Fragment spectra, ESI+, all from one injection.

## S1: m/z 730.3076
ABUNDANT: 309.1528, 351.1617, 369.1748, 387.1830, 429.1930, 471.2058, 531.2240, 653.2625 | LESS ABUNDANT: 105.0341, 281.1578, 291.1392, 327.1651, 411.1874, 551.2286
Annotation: The ion is C37H48NO14+. RT 383 s.
Assigned peaks: m/z 105.0341 C7H5O+ | m/z 281.1578 C12H25O7+ | m/z 309.1528 C13H25O8+ | m/z 327.1651 C13H27O9+ | m/z 351.1617 C25H21NO+• | m/z 369.1748 C15H29O10+ | m/z 387.1830 C25H25NO3+• | m/z 411.1874 C20H29NO8+• | m/z 429.1930 C27H27NO4+• | m/z 471.2058 C19H35O13+ | m/z 531.2240 C31H33NO7+•

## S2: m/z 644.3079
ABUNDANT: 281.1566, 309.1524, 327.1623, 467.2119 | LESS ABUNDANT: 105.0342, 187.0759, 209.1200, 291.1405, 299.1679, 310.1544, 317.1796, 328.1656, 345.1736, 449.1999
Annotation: The ion is C34H46NO11+. RT 386 s.
Assigned peaks: m/z 105.0342 C7H5O+ | m/z 187.0759 C12H11O2+ | m/z 209.1200 C15H15N+• | m/z 299.1679 C12H27O8+ | m/z 309.1524 C13H25O8+ | m/z 327.1623 C23H21NO+• | m/z 345.1736 C13H29O10+ | m/z 449.1999 C20H33O11+ | m/z 467.2119 C23H33NO9+•

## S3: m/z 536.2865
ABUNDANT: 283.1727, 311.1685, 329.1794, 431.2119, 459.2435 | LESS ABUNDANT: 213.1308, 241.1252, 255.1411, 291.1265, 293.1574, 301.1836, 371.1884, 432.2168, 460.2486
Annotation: The ion is C28H42NO9+. RT 401 s.
Assigned peaks: m/z 293.1574 C13H25O7+ | m/z 311.1685 C13H27O8+ | m/z 329.1794 C13H29O9+ | m/z 371.1884 C25H25NO2+• | m/z 431.2119 C20H33NO9+• | m/z 459.2435 C22H37NO9+•

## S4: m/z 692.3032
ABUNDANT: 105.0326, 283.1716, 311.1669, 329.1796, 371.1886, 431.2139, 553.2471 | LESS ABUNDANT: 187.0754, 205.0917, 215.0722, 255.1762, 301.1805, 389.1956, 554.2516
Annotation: The ion is C38H46NO11+. Class: Prenol lipids. RT 413 s.
Assigned peaks: m/z 105.0326 C7H5O+ | m/z 187.0754 C12H11O2+ | m/z 215.0722 C16H9N+• | m/z 301.1805 C19H25O3+ | m/z 311.1669 C23H21N+• | m/z 329.1796 C13H29O9+ | m/z 371.1886 C15H31O10+ | m/z 389.1956 C22H29O6+ | m/z 431.2139 C20H33NO9+• | m/z 553.2471 C34H35NO6+•

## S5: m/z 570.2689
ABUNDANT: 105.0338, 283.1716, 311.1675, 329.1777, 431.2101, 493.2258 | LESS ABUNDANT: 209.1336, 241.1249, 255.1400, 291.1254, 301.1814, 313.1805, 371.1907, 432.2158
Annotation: The ion is C31H40NO9+. RT 423 s.
Assigned peaks: m/z 105.0338 C7H5O+ | m/z 291.1254 C19H17NO2+• | m/z 301.1814 C22H23N+• | m/z 311.1675 C23H21N+• | m/z 313.1805 C20H25O3+ | m/z 329.1777 C23H23NO+• | m/z 431.2101 C27H29NO4+•

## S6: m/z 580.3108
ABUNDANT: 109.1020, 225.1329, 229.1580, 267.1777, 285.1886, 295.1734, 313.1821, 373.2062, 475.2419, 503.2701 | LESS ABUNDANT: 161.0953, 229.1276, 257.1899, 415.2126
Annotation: The ion is C30H46NO10+. Class: Prenol lipids. RT 432 s.
Assigned peaks: m/z 161.0953 C11H13O+ | m/z 225.1329 C9H21O6+ | m/z 229.1580 C16H21O+ | m/z 257.1899 C18H25O+ | m/z 295.1734 C13H27O7+ | m/z 313.1821 C23H23N+• | m/z 373.2062 C15H33O10+ | m/z 415.2126 C27H29NO3+• | m/z 475.2419 C22H37NO10+• | m/z 503.2701 C24H41NO10+•

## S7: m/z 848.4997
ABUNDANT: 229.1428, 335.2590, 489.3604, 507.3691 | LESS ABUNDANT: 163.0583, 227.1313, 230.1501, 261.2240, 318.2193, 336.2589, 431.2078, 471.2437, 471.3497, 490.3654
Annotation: The ion is C42H74NO16+. RT 435 s.
Assigned peaks: m/z 229.1428 C12H21O4+ | m/z 318.2193 C23H28N+ | m/z 335.2590 C24H33N+• | m/z 431.2078 C27H29NO4+• | m/z 471.2437 C20H39O12+ | m/z 507.3691 C30H51O6+

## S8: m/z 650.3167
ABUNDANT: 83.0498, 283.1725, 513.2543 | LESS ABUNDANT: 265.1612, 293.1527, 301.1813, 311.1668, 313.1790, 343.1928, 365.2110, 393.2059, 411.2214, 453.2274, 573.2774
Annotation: The ion is C33H48NO12+. RT 444 s.
Assigned peaks: m/z 83.0498 C5H7O+ | m/z 293.1527 C20H21O2+ | m/z 311.1668 C23H21N+• | m/z 313.1790 C20H25O3+ | m/z 365.2110 C24H29O3+ | m/z 393.2059 C25H29O4+ | m/z 411.2214 C18H35O10+ | m/z 453.2274 C27H33O6+ | m/z 513.2543 C25H39NO10+• | m/z 573.2774 C27H43NO12+•

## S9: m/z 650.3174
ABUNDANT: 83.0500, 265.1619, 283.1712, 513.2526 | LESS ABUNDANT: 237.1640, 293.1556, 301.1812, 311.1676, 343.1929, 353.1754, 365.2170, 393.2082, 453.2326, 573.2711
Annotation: No annotation. RT 445 s.

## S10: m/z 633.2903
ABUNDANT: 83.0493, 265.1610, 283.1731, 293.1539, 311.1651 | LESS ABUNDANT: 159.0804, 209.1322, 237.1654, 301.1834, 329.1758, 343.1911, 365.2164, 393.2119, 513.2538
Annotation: The ion is C33H45O12+. This ion alone may not settle the call. RT 446 s.
Assigned peaks: m/z 83.0493 C5H7O+ | m/z 159.0804 C11H11O+ | m/z 209.1322 C16H17+ | m/z 283.1731 C12H27O7+ | m/z 293.1539 C20H21O2+ | m/z 343.1911 C21H27O4+ | m/z 365.2164 C17H33O8+ | m/z 393.2119 C18H33O9+

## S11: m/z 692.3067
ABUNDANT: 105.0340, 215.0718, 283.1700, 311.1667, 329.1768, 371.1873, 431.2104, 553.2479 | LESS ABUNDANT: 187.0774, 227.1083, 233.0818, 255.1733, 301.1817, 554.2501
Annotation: The ion is C38H46NO11+. Class: Prenol lipids. RT 449 s.
Assigned peaks: m/z 105.0340 C7H5O+ | m/z 215.0718 C16H9N+• | m/z 255.1733 C18H23O+ | m/z 301.1817 C22H23N+• | m/z 311.1667 C23H21N+• | m/z 329.1768 C23H23NO+• | m/z 371.1873 C25H25NO2+• | m/z 553.2479 C27H39NO11+•

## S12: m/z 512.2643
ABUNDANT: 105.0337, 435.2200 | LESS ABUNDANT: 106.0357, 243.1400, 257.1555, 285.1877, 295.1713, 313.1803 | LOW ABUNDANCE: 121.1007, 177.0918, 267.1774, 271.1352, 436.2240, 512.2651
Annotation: Unknown. RT 460 s.

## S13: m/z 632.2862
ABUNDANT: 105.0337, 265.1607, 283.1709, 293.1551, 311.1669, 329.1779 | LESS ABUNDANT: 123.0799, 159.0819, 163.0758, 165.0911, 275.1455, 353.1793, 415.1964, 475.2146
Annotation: The ion is C36H42NO9+. Class: Prenol lipids. RT 462 s.
Assigned peaks: m/z 105.0337 C7H5O+ | m/z 123.0799 C8H11O+ | m/z 163.0758 C10H11O2+ | m/z 165.0911 C10H13O2+ | m/z 311.1669 C23H21N+• | m/z 329.1779 C23H23NO+• | m/z 353.1793 C15H29O9+ | m/z 415.1964 C20H31O9+

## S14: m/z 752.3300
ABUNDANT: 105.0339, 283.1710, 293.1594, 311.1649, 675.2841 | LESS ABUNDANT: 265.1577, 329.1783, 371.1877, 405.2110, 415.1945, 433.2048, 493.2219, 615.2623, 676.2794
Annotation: The ion is C40H50NO13+. RT 474 s.
Assigned peaks: m/z 105.0339 C7H5O+ | m/z 265.1577 C19H21O+ | m/z 293.1594 C13H25O7+ | m/z 311.1649 C20H23O3+ | m/z 329.1783 C13H29O9+ | m/z 371.1877 C25H25NO2+• | m/z 405.2110 C19H33O9+ | m/z 415.1945 C20H31O9+ | m/z 433.2048 C20H33O10+ | m/z 493.2219 C29H33O7+ | m/z 615.2623 C39H37NO6+• | m/z 675.2841 C34H45NO13+•

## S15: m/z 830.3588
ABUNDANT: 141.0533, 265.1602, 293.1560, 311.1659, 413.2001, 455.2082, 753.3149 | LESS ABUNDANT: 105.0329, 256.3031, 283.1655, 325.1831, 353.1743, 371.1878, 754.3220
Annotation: The ion is C42H56NO16+. RT 477 s.
Assigned peaks: m/z 105.0329 C7H5O+ | m/z 311.1659 C23H21N+• | m/z 325.1831 C24H23N+• | m/z 353.1743 C22H25O4+ | m/z 371.1878 C25H25NO2+• | m/z 413.2001 C17H33O11+ | m/z 455.2082 C29H29NO4+• | m/z 753.3149 C36H51NO16+•

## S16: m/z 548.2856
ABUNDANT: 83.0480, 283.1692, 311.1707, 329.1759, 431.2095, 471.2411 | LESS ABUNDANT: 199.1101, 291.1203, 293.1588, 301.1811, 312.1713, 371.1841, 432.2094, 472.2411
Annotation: The ion is C29H42NO9+. RT 497 s.
Assigned peaks: m/z 83.0480 C5H7O+ | m/z 283.1692 C19H23O2+ | m/z 293.1588 C13H25O7+ | m/z 301.1811 C22H23N+• | m/z 311.1707 C13H27O8+ | m/z 371.1841 C22H27O5+ | m/z 431.2095 C27H29NO4+•

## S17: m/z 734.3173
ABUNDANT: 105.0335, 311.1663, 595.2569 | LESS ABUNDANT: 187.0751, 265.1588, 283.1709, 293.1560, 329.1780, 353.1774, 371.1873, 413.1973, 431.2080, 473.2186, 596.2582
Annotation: The ion is C40H48NO12+. RT 500 s.
Assigned peaks: m/z 105.0335 C7H5O+ | m/z 187.0751 C12H11O2+ | m/z 265.1588 C19H21O+ | m/z 311.1663 C23H21N+• | m/z 329.1780 C23H23NO+• | m/z 371.1873 C25H25NO2+• | m/z 431.2080 C27H29NO4+• | m/z 473.2186 C29H31NO5+• | m/z 595.2569 C36H37NO7+•

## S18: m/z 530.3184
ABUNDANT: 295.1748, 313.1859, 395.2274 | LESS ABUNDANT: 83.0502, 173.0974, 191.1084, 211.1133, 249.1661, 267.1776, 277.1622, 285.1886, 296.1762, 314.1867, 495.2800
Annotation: No annotation. RT 543 s.

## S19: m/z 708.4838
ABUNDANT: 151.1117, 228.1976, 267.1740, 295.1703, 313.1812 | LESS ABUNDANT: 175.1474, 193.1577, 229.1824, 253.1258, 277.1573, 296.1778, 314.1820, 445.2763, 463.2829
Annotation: Unknown. RT 561 s.

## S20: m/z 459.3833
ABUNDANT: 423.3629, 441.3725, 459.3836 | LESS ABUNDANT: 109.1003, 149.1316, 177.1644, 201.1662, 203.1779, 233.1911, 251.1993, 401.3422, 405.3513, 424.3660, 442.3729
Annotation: The ion is C30H51O3+. RT 581 s.
Assigned peaks: m/z 109.1003 C8H13+ | m/z 149.1316 C11H17+ | m/z 251.1993 C16H27O2+ | m/z 401.3422 C27H45O2+ (loss of C3H6O) | m/z 405.3513 C30H45+ (loss of 3 H2O) | m/z 423.3629 C30H47O+ (loss of 2 H2O) | m/z 441.3725 C30H49O2+ (loss of H2O) | m/z 459.3836 C30H51O3+ (precursor)

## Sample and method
Source: Euphorbia segetalis
Mass spectrometer: Maxis II q-TOF
Preparation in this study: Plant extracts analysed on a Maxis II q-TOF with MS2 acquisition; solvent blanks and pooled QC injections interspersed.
Title: Various plant parts
Tags: Euphorbia, LC-MS
